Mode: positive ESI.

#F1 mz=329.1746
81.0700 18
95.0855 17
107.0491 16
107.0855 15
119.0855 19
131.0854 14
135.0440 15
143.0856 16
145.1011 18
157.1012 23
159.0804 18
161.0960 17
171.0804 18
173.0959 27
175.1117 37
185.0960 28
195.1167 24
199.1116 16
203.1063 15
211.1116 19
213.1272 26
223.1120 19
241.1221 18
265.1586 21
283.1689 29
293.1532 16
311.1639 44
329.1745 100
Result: Composition C20H25O4+; not identified further. tR 8.0 min.
Peak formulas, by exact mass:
- 81.0700 C6H9+
- 95.0855 C7H11+
- 107.0491 C7H7O+
- 107.0855 C8H11+
- 119.0855 C9H11+
- 131.0854 C10H11+
- 135.0440 C8H7O2+
- 143.0856 C11H11+
- 157.1012 C12H13+
- 159.0804 C11H11O+
- 161.0960 C11H13O+
- 171.0804 C12H11O+
- 173.0959 C12H13O+
- 175.1117 C12H15O+
- 185.0960 C13H13O+
- 195.1167 C15H15+
- 199.1116 C14H15O+
- 203.1063 C13H15O2+
- 211.1116 C15H15O+
- 213.1272 C15H17O+
- 223.1120 C16H15O+
- 241.1221 C16H17O2+ (C4H8O2 lost)
- 265.1586 C19H21O+ (CH2O2 + H2O lost)
- 283.1689 C19H23O2+ (CH2O2 lost)
- 293.1532 C20H21O2+ (2 H2O lost)
- 311.1639 C20H23O3+ (H2O lost)
- 329.1745 C20H25O4+ (precursor)

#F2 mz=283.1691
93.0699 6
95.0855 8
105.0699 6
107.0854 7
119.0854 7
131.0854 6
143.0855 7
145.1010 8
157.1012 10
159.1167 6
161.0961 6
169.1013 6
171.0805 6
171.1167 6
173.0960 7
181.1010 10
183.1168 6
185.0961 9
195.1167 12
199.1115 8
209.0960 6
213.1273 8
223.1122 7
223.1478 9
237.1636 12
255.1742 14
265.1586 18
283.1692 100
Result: Composition C19H23O2+; not identified further. Co-elutes with F1, which gives this ion as a fragment: possibly formed in the source. tR 8.0 min.
Peak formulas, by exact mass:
- 93.0699 C7H9+
- 95.0855 C7H11+
- 105.0699 C8H9+
- 107.0854 C8H11+
- 119.0854 C9H11+
- 131.0854 C10H11+
- 143.0855 C11H11+
- 157.1012 C12H13+
- 161.0961 C11H13O+
- 169.1013 C13H13+
- 171.0805 C12H11O+
- 171.1167 C13H15+
- 173.0960 C12H13O+
- 181.1010 C14H13+
- 183.1168 C14H15+
- 185.0961 C13H13O+ (C6H10O lost)
- 195.1167 C15H15+ (C4H8O2 lost)
- 199.1115 C14H15O+ (C5H8O lost)
- 209.0960 C15H13O+ (C4H10O lost)
- 213.1273 C15H17O+ (C4H6O lost)
- 223.1122 C16H15O+ (C3H8O lost)
- 223.1478 C17H19+ (C2H4O2 lost)
- 237.1636 C18H21+ (CH2O2 lost)
- 255.1742 C18H23O+ (CO lost)
- 265.1586 C19H21O+ (H2O lost)
- 283.1692 C19H23O2+ (precursor)

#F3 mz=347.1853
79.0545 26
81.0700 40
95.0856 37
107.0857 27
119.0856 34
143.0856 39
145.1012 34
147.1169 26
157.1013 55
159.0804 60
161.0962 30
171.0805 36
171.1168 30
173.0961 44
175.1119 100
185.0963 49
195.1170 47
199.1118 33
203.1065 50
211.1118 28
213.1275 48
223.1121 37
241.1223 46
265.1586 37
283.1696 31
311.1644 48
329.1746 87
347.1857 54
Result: Composition C20H27O5+; not identified further. tR 8.0 min.
Peak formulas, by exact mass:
- 79.0545 C6H7+
- 81.0700 C6H9+
- 95.0856 C7H11+
- 107.0857 C8H11+
- 119.0856 C9H11+
- 143.0856 C11H11+
- 157.1013 C12H13+
- 159.0804 C11H11O+
- 161.0962 C11H13O+
- 171.0805 C12H11O+
- 171.1168 C13H15+
- 173.0961 C12H13O+
- 175.1119 C12H15O+
- 185.0963 C13H13O+
- 195.1170 C15H15+
- 199.1118 C14H15O+
- 203.1065 C13H15O2+
- 211.1118 C15H15O+
- 213.1275 C15H17O+
- 241.1223 C16H17O2+
- 265.1586 C19H21O+ (CH6O4 lost)
- 283.1696 C19H23O2+ (CH2O2 + H2O lost)
- 311.1644 C20H23O3+ (2 H2O lost)
- 329.1746 C20H25O4+ (H2O lost)
- 347.1857 C20H27O5+ (precursor)

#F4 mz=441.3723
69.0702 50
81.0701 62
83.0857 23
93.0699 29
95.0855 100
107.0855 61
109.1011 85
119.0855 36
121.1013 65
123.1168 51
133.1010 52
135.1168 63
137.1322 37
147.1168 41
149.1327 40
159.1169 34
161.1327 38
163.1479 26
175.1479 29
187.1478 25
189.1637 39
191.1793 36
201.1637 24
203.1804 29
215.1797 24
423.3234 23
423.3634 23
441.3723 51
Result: Composition C30H49O2+; not identified further. Class: Prenol lipids. tR 8.1 min.
Possible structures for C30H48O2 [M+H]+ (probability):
- allobetulone, CC1(C)CCC23CCC4(C)C(CCC5C6(C)CCC(=O)C(C)(C)C6CCC54C)C2C1OC3: 0.08
- Betulinaldehyde, C=C(C)C1CCC2(C=O)CCC3(C)C(CCC4C5(C)CCC(O)C(C)(C)C5CCC43C)C12: 0.04
- CC1(C)CCC23CCC4(C)C(CCC5C6(C)C(=O)CCC(C)(C)C6CCC54C)C2C1OC3: 0.04
- C=C(C=O)C1CCC2(C)CCC3(C)C(CCC4C5(C)CCC(O)C(C)(C)C5CCC43C)C12: 0.03
- other: 0.81
Peak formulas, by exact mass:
- 69.0702 C5H9+
- 81.0701 C6H9+
- 83.0857 C6H11+
- 93.0699 C7H9+
- 95.0855 C7H11+
- 107.0855 C8H11+
- 109.1011 C8H13+
- 119.0855 C9H11+
- 123.1168 C9H15+
- 137.1322 C10H17+
- 149.1327 C11H17+
- 161.1327 C12H17+
- 163.1479 C12H19+
- 175.1479 C13H19+
- 187.1478 C14H19+
- 189.1637 C14H21+
- 191.1793 C14H23+
- 201.1637 C15H21+
- 203.1804 C15H23+
- 215.1797 C16H23+
- 423.3634 C30H47O+ (H2O lost)
- 441.3723 C30H49O2+ (precursor)

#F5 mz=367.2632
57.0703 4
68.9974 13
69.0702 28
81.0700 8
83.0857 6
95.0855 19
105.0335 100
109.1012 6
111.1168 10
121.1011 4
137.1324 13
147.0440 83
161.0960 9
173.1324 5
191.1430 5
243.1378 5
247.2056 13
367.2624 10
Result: Composition C25H35O2+; not identified further. tR 8.1 min.
Peak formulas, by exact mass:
- 57.0703 C4H9+
- 68.9974 C3HO2+
- 69.0702 C5H9+
- 81.0700 C6H9+
- 83.0857 C6H11+
- 95.0855 C7H11+
- 105.0335 C7H5O+
- 109.1012 C8H13+
- 111.1168 C8H15+
- 137.1324 C10H17+
- 147.0440 C9H7O2+
- 161.0960 C11H13O+
- 173.1324 C13H17+
- 191.1430 C13H19O+
- 243.1378 C16H19O2+
- 247.2056 C17H27O+
- 367.2624 C25H35O2+ (precursor)

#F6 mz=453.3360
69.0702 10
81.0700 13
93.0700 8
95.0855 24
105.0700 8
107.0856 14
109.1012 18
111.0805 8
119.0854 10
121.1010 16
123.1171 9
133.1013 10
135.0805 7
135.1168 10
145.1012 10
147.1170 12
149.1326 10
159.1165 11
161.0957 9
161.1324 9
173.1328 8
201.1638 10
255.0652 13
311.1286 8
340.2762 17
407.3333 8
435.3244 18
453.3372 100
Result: Composition C30H45O3+; not identified further. tR 8.1 min.
Peak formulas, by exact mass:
- 69.0702 C5H9+
- 81.0700 C6H9+
- 93.0700 C7H9+
- 95.0855 C7H11+
- 105.0700 C8H9+
- 107.0856 C8H11+
- 109.1012 C8H13+
- 111.0805 C7H11O+
- 119.0854 C9H11+
- 123.1171 C9H15+
- 135.0805 C9H11O+
- 149.1326 C11H17+
- 161.0957 C11H13O+
- 161.1324 C12H17+
- 173.1328 C13H17+
- 201.1638 C15H21+
- 340.2762 C24H36O+•
- 435.3244 C30H43O2+ (H2O lost)
- 453.3372 C30H45O3+ (precursor)

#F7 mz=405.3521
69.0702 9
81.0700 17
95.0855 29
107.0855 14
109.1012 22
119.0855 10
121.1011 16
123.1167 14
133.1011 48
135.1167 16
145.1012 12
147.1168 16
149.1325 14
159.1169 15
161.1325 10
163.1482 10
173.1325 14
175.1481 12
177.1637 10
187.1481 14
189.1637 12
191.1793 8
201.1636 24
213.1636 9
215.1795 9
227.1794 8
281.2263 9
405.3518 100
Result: Composition C30H45+; not identified further. tR 8.1 min.
Peak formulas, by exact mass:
- 69.0702 C5H9+
- 81.0700 C6H9+
- 95.0855 C7H11+
- 107.0855 C8H11+
- 109.1012 C8H13+
- 119.0855 C9H11+
- 123.1167 C9H15+
- 149.1325 C11H17+
- 161.1325 C12H17+
- 163.1482 C12H19+
- 173.1325 C13H17+
- 175.1481 C13H19+
- 177.1637 C13H21+
- 187.1481 C14H19+
- 189.1637 C14H21+
- 191.1793 C14H23+
- 201.1636 C15H21+
- 213.1636 C16H21+
- 215.1795 C16H23+
- 227.1794 C17H23+
- 281.2263 C21H29+
- 405.3518 C30H45+ (precursor)

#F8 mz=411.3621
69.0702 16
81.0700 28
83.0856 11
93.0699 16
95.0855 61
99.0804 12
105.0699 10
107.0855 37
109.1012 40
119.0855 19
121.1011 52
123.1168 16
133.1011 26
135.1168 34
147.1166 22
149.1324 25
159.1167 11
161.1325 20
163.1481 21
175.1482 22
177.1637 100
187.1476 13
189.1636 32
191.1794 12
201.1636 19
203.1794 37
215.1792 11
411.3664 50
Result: Composition C29H47O+; not identified further. Class: Prenol lipids. tR 8.2 min.
Peak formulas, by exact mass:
- 69.0702 C5H9+
- 81.0700 C6H9+
- 83.0856 C6H11+
- 93.0699 C7H9+
- 95.0855 C7H11+
- 99.0804 C6H11O+
- 105.0699 C8H9+
- 107.0855 C8H11+
- 109.1012 C8H13+
- 119.0855 C9H11+
- 123.1168 C9H15+
- 149.1324 C11H17+
- 161.1325 C12H17+
- 163.1481 C12H19+
- 175.1482 C13H19+
- 177.1637 C13H21+
- 187.1476 C14H19+
- 189.1636 C14H21+
- 191.1794 C14H23+
- 201.1636 C15H21+
- 203.1794 C15H23+
- 215.1792 C16H23+
- 411.3664 C29H47O+ (precursor)

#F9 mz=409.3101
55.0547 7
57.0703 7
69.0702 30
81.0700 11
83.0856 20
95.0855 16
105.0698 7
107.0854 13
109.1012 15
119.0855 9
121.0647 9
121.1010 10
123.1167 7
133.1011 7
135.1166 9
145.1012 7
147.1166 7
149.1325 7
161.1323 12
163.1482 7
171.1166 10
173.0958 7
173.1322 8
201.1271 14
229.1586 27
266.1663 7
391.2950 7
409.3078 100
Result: Best ion formula, uncertain: C28H41O2+. tR 8.2 min.
Peak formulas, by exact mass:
- 55.0547 C4H7+
- 57.0703 C4H9+
- 69.0702 C5H9+
- 81.0700 C6H9+
- 83.0856 C6H11+
- 95.0855 C7H11+
- 105.0698 C8H9+
- 107.0854 C8H11+
- 109.1012 C8H13+
- 119.0855 C9H11+
- 121.0647 C8H9O+
- 123.1167 C9H15+
- 149.1325 C11H17+
- 161.1323 C12H17+
- 163.1482 C12H19+
- 171.1166 C13H15+
- 173.0958 C12H13O+
- 173.1322 C13H17+
- 201.1271 C14H17O+
- 229.1586 C16H21O+
- 266.1663 C19H22O+•
- 409.3078 C28H41O2+ (precursor)

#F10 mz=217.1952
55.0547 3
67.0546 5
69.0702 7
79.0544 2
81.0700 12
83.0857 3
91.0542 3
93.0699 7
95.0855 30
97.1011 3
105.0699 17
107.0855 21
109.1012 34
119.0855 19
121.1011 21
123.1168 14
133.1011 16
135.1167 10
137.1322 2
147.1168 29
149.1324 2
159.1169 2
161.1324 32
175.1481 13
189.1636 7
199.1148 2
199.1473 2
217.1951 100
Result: Composition C16H25+; not identified further. tR 8.2 min.
Peak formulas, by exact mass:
- 55.0547 C4H7+
- 67.0546 C5H7+
- 69.0702 C5H9+
- 79.0544 C6H7+
- 81.0700 C6H9+
- 83.0857 C6H11+
- 91.0542 C7H7+
- 93.0699 C7H9+
- 95.0855 C7H11+
- 97.1011 C7H13+
- 105.0699 C8H9+
- 107.0855 C8H11+
- 109.1012 C8H13+
- 119.0855 C9H11+ (C7H14 lost)
- 123.1168 C9H15+ (C7H10 lost)
- 137.1322 C10H17+ (C6H8 lost)
- 149.1324 C11H17+ (C5H8 lost)
- 161.1324 C12H17+ (C4H8 lost)
- 175.1481 C13H19+ (C3H6 lost)
- 189.1636 C14H21+ (C2H4 lost)
- 217.1951 C16H25+ (precursor)

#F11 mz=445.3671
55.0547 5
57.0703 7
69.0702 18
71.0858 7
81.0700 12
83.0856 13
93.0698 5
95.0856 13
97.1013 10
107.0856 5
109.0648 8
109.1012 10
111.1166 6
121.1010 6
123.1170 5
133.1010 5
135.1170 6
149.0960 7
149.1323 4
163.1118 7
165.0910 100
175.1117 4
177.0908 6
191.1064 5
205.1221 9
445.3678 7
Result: Composition C29H49O3+; not identified further. Class: Prenol lipids. tR 8.3 min.
Peak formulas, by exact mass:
- 55.0547 C4H7+
- 57.0703 C4H9+
- 69.0702 C5H9+
- 71.0858 C5H11+
- 81.0700 C6H9+
- 83.0856 C6H11+
- 93.0698 C7H9+
- 95.0856 C7H11+
- 97.1013 C7H13+
- 107.0856 C8H11+
- 109.0648 C7H9O+
- 109.1012 C8H13+
- 111.1166 C8H15+
- 123.1170 C9H15+
- 149.0960 C10H13O+
- 149.1323 C11H17+
- 163.1118 C11H15O+
- 165.0910 C10H13O2+
- 175.1117 C12H15O+
- 177.0908 C11H13O2+
- 191.1064 C12H15O2+
- 205.1221 C13H17O2+
- 445.3678 C29H49O3+ (precursor)

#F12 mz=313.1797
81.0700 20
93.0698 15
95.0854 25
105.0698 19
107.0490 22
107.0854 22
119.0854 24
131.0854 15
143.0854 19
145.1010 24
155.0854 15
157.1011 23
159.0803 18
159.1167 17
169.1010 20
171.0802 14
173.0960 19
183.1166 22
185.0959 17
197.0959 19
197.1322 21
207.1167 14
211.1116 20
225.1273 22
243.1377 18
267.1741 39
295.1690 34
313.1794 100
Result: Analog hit: 7-hydroxy-1,4a-dimethyl-9-oxo-7-propan-2-yl-2,3,4,4b,5,6,10,10a-octahydrophenanthrene-1-carboxylic acid | CC(C)C1(O)C=C2C(=O)CC3C(C)(C(=O)O)CCCC3(C)C2CC1 | [M+H-H2O]+ | delta -4.0313 | -H4. That gives C20H25O3+. The link is tentative. tR 8.3 min.
Peak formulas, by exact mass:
- 81.0700 C6H9+
- 93.0698 C7H9+
- 95.0854 C7H11+
- 105.0698 C8H9+
- 107.0854 C8H11+
- 119.0854 C9H11+
- 131.0854 C10H11+
- 143.0854 C11H11+
- 155.0854 C12H11+
- 157.1011 C12H13+
- 159.0803 C11H11O+
- 169.1010 C13H13+
- 171.0802 C12H11O+
- 173.0960 C12H13O+
- 183.1166 C14H15+
- 185.0959 C13H13O+
- 197.0959 C14H13O+
- 197.1322 C15H17+
- 207.1167 C16H15+
- 211.1116 C15H15O+
- 267.1741 C19H23O+ (CH2O2 lost)
- 295.1690 C20H23O2+ (H2O lost)
- 313.1794 C20H25O3+ (precursor)

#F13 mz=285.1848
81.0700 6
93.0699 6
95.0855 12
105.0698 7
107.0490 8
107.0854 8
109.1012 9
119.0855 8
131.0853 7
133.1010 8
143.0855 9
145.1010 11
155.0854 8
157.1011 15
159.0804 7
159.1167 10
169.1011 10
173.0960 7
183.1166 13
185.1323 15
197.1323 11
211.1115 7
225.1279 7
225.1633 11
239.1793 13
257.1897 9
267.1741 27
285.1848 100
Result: Composition C19H25O2+; not identified further. tR 8.3 min.
Peak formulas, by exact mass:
- 81.0700 C6H9+
- 93.0699 C7H9+
- 95.0855 C7H11+
- 105.0698 C8H9+
- 107.0490 C7H7O+
- 107.0854 C8H11+
- 109.1012 C8H13+
- 119.0855 C9H11+
- 131.0853 C10H11+
- 143.0855 C11H11+
- 155.0854 C12H11+
- 157.1011 C12H13+
- 159.0804 C11H11O+
- 169.1011 C13H13+
- 173.0960 C12H13O+
- 183.1166 C14H15+
- 185.1323 C14H17+
- 197.1323 C15H17+ (C4H8O2 lost)
- 211.1115 C15H15O+ (C4H10O lost)
- 225.1279 C16H17O+ (C3H8O lost)
- 225.1633 C17H21+ (C2H4O2 lost)
- 239.1793 C18H23+ (CH2O2 lost)
- 257.1897 C18H25O+ (CO lost)
- 267.1741 C19H23O+ (H2O lost)
- 285.1848 C19H25O2+ (precursor)

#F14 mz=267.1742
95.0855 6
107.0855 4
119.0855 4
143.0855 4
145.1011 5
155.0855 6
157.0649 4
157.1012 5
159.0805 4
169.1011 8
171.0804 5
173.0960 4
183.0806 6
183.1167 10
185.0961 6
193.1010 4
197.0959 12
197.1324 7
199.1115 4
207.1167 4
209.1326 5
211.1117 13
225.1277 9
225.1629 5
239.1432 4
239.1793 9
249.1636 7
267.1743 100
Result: Composition C19H23O+; not identified further. Possibly an in-source product of F12. tR 8.3 min.
Peak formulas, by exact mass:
- 95.0855 C7H11+
- 107.0855 C8H11+
- 119.0855 C9H11+
- 143.0855 C11H11+
- 155.0855 C12H11+
- 157.0649 C11H9O+
- 157.1012 C12H13+
- 159.0805 C11H11O+
- 169.1011 C13H13+ (C6H10O lost)
- 171.0804 C12H11O+ (C7H12 lost)
- 173.0960 C12H13O+ (C7H10 lost)
- 183.0806 C13H11O+ (C6H12 lost)
- 183.1167 C14H15+ (C5H8O lost)
- 185.0961 C13H13O+ (C6H10 lost)
- 193.1010 C15H13+ (C4H10O lost)
- 197.0959 C14H13O+ (C5H10 lost)
- 197.1324 C15H17+ (C4H6O lost)
- 199.1115 C14H15O+ (C5H8 lost)
- 207.1167 C16H15+ (C3H8O lost)
- 209.1326 C16H17+ (C3H6O lost)
- 211.1117 C15H15O+ (C4H8 lost)
- 225.1277 C16H17O+ (C3H6 lost)
- 225.1629 C17H21+ (C2H2O lost)
- 239.1432 C17H19O+ (C2H4 lost)
- 239.1793 C18H23+ (CO lost)
- 249.1636 C19H21+ (H2O lost)
- 267.1743 C19H23O+ (precursor)

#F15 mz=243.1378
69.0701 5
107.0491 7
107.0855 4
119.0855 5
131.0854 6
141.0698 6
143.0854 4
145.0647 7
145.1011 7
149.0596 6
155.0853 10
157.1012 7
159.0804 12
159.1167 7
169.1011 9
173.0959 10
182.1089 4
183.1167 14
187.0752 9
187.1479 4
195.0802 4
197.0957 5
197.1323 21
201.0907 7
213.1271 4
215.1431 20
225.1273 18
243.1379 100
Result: Composition C16H19O2+; not identified further. Co-elutes with F12, which gives this ion as a fragment: possibly formed in the source. tR 8.3 min.
Peak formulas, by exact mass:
- 69.0701 C5H9+
- 107.0491 C7H7O+
- 107.0855 C8H11+
- 119.0855 C9H11+
- 131.0854 C10H11+
- 141.0698 C11H9+
- 143.0854 C11H11+
- 145.0647 C10H9O+ (C6H10O lost)
- 149.0596 C9H9O2+ (C7H10 lost)
- 155.0853 C12H11+ (C4H8O2 lost)
- 157.1012 C12H13+ (C4H6O2 lost)
- 159.0804 C11H11O+ (C5H8O lost)
- 169.1011 C13H13+ (C3H6O2 lost)
- 173.0959 C12H13O+ (C4H6O lost)
- 182.1089 C14H14+•
- 183.1167 C14H15+ (C2H4O2 lost)
- 187.0752 C12H11O2+ (C4H8 lost)
- 187.1479 C14H19+ (C2O2 lost)
- 195.0802 C14H11O+ (C2H8O lost)
- 197.0957 C14H13O+ (C2H6O lost)
- 197.1323 C15H17+ (CH2O2 lost)
- 201.0907 C13H13O2+ (C3H6 lost)
- 213.1271 C15H17O+ (CH2O lost)
- 215.1431 C15H19O+ (CO lost)
- 225.1273 C16H17O+ (H2O lost)
- 243.1379 C16H19O2+ (precursor)

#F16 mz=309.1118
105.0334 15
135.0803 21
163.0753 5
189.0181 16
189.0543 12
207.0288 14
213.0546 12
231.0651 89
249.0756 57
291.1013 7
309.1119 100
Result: Composition C19H17O4+; not identified further. Possibly formed in the source. tR 8.3 min.
Peak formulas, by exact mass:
- 105.0334 C7H5O+
- 135.0803 C9H11O+
- 163.0753 C10H11O2+
- 189.0543 C11H9O3+
- 213.0546 C13H9O3+ (C6H8O lost)
- 231.0651 C13H11O4+ (C6H6 lost)
- 291.1013 C19H15O3+ (H2O lost)
- 309.1119 C19H17O4+ (precursor)

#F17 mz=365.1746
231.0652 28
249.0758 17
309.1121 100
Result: Likely formula C23H24O4 ([M+H]+, ion C23H25O4+). Class: Benzene and substituted derivatives. tR 8.3 min.
Possible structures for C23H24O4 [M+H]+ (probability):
- CC(C)=CCc1c(O)c(C(=O)c2ccccc2)c(O)c2c1OC(C)(C)C=C2: 0.05
- CC(C)=CCc1c(O)c2c(c(C(=O)c3ccccc3)c1O)OC(C)(C)C=C2: 0.05
- other: 0.90
Peak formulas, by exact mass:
- 231.0652 C13H11O4+
- 309.1121 C19H17O4+ (C4H8 lost)

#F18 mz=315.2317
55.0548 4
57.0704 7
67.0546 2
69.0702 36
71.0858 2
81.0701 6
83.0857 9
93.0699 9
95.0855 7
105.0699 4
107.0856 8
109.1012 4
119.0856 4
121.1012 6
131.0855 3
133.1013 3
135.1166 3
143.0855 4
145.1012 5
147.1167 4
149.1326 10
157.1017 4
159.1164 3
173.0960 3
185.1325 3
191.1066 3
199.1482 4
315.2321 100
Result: Composition C21H31O2+; not identified further. tR 8.4 min.
Peak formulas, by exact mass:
- 55.0548 C4H7+
- 57.0704 C4H9+
- 67.0546 C5H7+
- 69.0702 C5H9+
- 71.0858 C5H11+
- 81.0701 C6H9+
- 83.0857 C6H11+
- 93.0699 C7H9+
- 95.0855 C7H11+
- 105.0699 C8H9+
- 107.0856 C8H11+
- 109.1012 C8H13+
- 119.0856 C9H11+
- 131.0855 C10H11+
- 143.0855 C11H11+
- 149.1326 C11H17+
- 157.1017 C12H13+
- 173.0960 C12H13O+
- 185.1325 C14H17+
- 191.1066 C12H15O2+
- 199.1482 C15H19+
- 315.2321 C21H31O2+ (precursor)

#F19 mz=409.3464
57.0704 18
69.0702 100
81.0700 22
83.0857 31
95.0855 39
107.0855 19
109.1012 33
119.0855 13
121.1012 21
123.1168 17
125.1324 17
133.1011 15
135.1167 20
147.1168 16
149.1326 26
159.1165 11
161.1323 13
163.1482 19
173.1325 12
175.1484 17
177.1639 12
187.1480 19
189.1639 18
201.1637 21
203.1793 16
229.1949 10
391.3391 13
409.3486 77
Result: Composition C29H45O+; not identified further. tR 8.4 min.
Peak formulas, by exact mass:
- 57.0704 C4H9+
- 69.0702 C5H9+
- 81.0700 C6H9+
- 83.0857 C6H11+
- 95.0855 C7H11+
- 107.0855 C8H11+
- 109.1012 C8H13+
- 119.0855 C9H11+
- 123.1168 C9H15+
- 125.1324 C9H17+
- 149.1326 C11H17+
- 161.1323 C12H17+
- 163.1482 C12H19+
- 173.1325 C13H17+
- 175.1484 C13H19+
- 177.1639 C13H21+
- 187.1480 C14H19+
- 189.1639 C14H21+
- 201.1637 C15H21+
- 203.1793 C15H23+
- 229.1949 C17H25+
- 409.3486 C29H45O+ (precursor)

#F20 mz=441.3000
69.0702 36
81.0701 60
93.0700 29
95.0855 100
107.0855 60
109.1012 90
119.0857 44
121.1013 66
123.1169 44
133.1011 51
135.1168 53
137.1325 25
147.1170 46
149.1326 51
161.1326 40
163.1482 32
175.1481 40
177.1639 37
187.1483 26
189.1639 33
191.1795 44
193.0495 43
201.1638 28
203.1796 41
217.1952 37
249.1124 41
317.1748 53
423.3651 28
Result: Composition C28H41O4+; not identified further. Class: Prenol lipids. tR 8.4 min.
Peak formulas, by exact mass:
- 69.0702 C5H9+
- 81.0701 C6H9+
- 93.0700 C7H9+
- 95.0855 C7H11+
- 107.0855 C8H11+
- 109.1012 C8H13+
- 119.0857 C9H11+
- 123.1169 C9H15+
- 137.1325 C10H17+
- 149.1326 C11H17+
- 161.1326 C12H17+
- 163.1482 C12H19+
- 175.1481 C13H19+
- 177.1639 C13H21+
- 187.1483 C14H19+
- 189.1639 C14H21+
- 191.1795 C14H23+
- 193.0495 C10H9O4+
- 201.1638 C15H21+
- 203.1796 C15H23+
- 217.1952 C16H25+
- 249.1124 C14H17O4+
- 317.1748 C19H25O4+

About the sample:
Source given for the study: environmental samples
Mass spectrometer: Q Exactive
Preparation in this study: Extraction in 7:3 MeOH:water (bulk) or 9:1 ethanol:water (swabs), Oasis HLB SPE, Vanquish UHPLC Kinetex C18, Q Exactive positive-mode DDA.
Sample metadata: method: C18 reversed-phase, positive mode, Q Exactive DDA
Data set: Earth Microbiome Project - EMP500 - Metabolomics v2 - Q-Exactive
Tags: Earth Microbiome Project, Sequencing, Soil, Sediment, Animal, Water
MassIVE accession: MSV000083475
